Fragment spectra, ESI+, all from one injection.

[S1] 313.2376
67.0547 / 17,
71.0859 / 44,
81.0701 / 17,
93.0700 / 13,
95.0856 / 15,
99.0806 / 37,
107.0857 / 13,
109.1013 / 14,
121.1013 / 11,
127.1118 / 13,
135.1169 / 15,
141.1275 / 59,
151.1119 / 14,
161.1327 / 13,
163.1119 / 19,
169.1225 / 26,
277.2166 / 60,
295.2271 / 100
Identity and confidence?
Level 3: related to FA 18:2;O, with +O (+15.9949 Da). 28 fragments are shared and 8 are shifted. So [M+H]+ of C18H32O4. Likely change: an extra oxygen (hydroxylated or oxidized form). Treat the relationship as a lead only. Retention 542 s.
Peaks:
67.0547 C5H7+
71.0859 C5H11+
81.0701 C6H9+
93.0700 C7H9+
95.0856 C7H11+
99.0806 C6H11O+
107.0857 C8H11+
109.1013 C8H13+
127.1118 C8H15O+
135.1169 C10H15+
151.1119 C10H15O+
161.1327 C12H17+
163.1119 C11H15O+
169.1225 C10H17O2+
277.2166 C18H29O2+ loss of 2 H2O
295.2271 C18H31O3+ loss of H2O

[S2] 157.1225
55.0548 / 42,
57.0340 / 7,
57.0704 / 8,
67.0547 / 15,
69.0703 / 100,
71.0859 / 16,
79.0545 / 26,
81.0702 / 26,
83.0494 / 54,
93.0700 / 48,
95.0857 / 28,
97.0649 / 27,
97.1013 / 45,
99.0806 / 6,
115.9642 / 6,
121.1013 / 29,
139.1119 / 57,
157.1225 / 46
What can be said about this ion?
Composition C9H17O2+; not identified further. Likely class: Lactones. Confidence 1.00. Retention 525 s.
Peaks:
55.0548 C4H7+
57.0340 C3H5O+
57.0704 C4H9+
67.0547 C5H7+ loss of C4H10O2
69.0703 C5H9+ loss of C4H8O2
71.0859 C5H11+ loss of C4H6O2
79.0545 C6H7+ loss of C3H10O2
81.0702 C6H9+ loss of C3H8O2
83.0494 C5H7O+ loss of C4H10O
93.0700 C7H9+ loss of C2H8O2
95.0857 C7H11+ loss of C2H6O2
97.0649 C6H9O+ loss of C3H8O
97.1013 C7H13+ loss of C2H4O2
99.0806 C6H11O+ loss of C3H6O
139.1119 C9H15O+ loss of H2O
157.1225 C9H17O2+ (precursor)

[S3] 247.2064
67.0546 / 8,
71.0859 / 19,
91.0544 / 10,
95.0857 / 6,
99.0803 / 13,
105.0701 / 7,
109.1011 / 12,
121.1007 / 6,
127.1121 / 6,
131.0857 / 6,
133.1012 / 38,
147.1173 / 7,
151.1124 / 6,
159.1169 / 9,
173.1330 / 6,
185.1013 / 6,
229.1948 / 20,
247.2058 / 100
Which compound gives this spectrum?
Composition C17H27O+; not identified further. Confidence 1.00. Retention 542 s.
Peaks:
67.0546 C5H7+
71.0859 C5H11+
91.0544 C7H7+
95.0857 C7H11+
99.0803 C6H11O+
105.0701 C8H9+
109.1011 C8H13+
127.1121 C8H15O+
131.0857 C10H11+
133.1012 C10H13+
147.1173 C11H15+
151.1124 C10H15O+ loss of C7H12
159.1169 C12H15+ loss of C5H12O
173.1330 C13H17+ loss of C4H10O
229.1948 C17H25+ loss of H2O
247.2058 C17H27O+ (precursor)

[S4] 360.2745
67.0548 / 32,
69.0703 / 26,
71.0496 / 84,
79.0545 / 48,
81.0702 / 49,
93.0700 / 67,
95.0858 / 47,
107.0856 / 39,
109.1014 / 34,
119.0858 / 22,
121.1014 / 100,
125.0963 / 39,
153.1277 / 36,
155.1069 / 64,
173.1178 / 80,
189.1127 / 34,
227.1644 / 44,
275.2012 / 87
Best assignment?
Composition C19H38NO5+; not identified further. Likely class: Fatty Acyls. Confidence 1.00. Retention 528 s.
Peaks:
67.0548 C5H7+
69.0703 C5H9+
71.0496 C4H7O+
79.0545 C6H7+
81.0702 C6H9+
93.0700 C7H9+
95.0858 C7H11+
107.0856 C8H11+
109.1014 C8H13+
119.0858 C9H11+
125.0963 C8H13O+
153.1277 C10H17O+
155.1069 C9H15O2+
173.1178 C9H17O3+
189.1127 C9H17O4+
227.1644 C13H23O3+
275.2012 C18H27O2+ loss of CH11NO3

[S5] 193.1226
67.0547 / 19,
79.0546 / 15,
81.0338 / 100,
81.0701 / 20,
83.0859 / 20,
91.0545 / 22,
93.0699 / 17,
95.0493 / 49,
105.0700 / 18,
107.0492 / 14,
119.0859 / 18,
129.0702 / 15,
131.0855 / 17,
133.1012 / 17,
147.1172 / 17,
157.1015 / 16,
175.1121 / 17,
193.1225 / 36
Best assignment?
Composition C12H17O2+; not identified further. Confidence 1.00. Retention 530 s.
Peaks:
67.0547 C5H7+
79.0546 C6H7+
81.0338 C5H5O+
81.0701 C6H9+
83.0859 C6H11+
91.0545 C7H7+
93.0699 C7H9+
95.0493 C6H7O+ loss of C6H10O
105.0700 C8H9+ loss of C4H8O2
107.0492 C7H7O+ loss of C5H10O
119.0859 C9H11+ loss of C3H6O2
129.0702 C10H9+ loss of C2H8O2
131.0855 C10H11+ loss of C2H6O2
133.1012 C10H13+ loss of C2H4O2
147.1172 C11H15+ loss of CH2O2
157.1015 C12H13+ loss of 2 H2O
175.1121 C12H15O+ loss of H2O
193.1225 C12H17O2+ (precursor)

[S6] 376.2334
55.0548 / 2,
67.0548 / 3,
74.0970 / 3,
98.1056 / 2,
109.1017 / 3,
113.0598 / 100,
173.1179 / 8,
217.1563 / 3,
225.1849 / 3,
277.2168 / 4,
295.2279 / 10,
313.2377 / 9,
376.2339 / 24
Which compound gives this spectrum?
Level 4: C18H34NO7+. Retention 534 s.
Peaks:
113.0598 C6H9O2+
173.1179 C9H17O3+
376.2339 C18H34NO7+ (precursor)

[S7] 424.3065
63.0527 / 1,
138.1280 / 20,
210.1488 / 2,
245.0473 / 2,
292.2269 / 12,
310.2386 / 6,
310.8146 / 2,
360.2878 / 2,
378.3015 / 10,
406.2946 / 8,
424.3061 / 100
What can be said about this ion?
Composition C24H42NO5+; not identified further. Confidence 0.98. Retention 537 s.
Peaks:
138.1280 C9H16N+
210.1488 C12H20NO2+
292.2269 C18H30NO2+
310.2386 C18H32NO3+
378.3015 C23H40NO3+ loss of CH2O2
406.2946 C24H40NO4+ loss of H2O
424.3061 C24H42NO5+ (precursor)

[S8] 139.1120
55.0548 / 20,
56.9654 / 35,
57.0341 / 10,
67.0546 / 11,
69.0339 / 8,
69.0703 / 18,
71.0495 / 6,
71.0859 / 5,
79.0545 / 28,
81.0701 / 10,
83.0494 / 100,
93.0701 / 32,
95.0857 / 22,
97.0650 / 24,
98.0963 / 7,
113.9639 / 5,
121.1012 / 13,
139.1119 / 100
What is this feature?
Composition C9H15O+; not identified further. Confidence 1.00. May be an in-source fragment of S2. Retention 526 s.
Peaks:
55.0548 C4H7+ loss of C5H8O
57.0341 C3H5O+ loss of C6H10
67.0546 C5H7+ loss of C4H8O
69.0339 C4H5O+ loss of C5H10
69.0703 C5H9+ loss of C4H6O
71.0495 C4H7O+ loss of C5H8
71.0859 C5H11+ loss of C4H4O
79.0545 C6H7+ loss of C3H8O
81.0701 C6H9+ loss of C3H6O
83.0494 C5H7O+ loss of C4H8
93.0701 C7H9+ loss of C2H6O
95.0857 C7H11+ loss of C2H4O
97.0650 C6H9O+ loss of C3H6
139.1119 C9H15O+ (precursor)

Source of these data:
Mass spectrometer: Q Exactive
Extract: methanol-water 1:1
Method: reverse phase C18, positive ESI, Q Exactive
Material: Tomato
Title: Burger ingredients common human diet
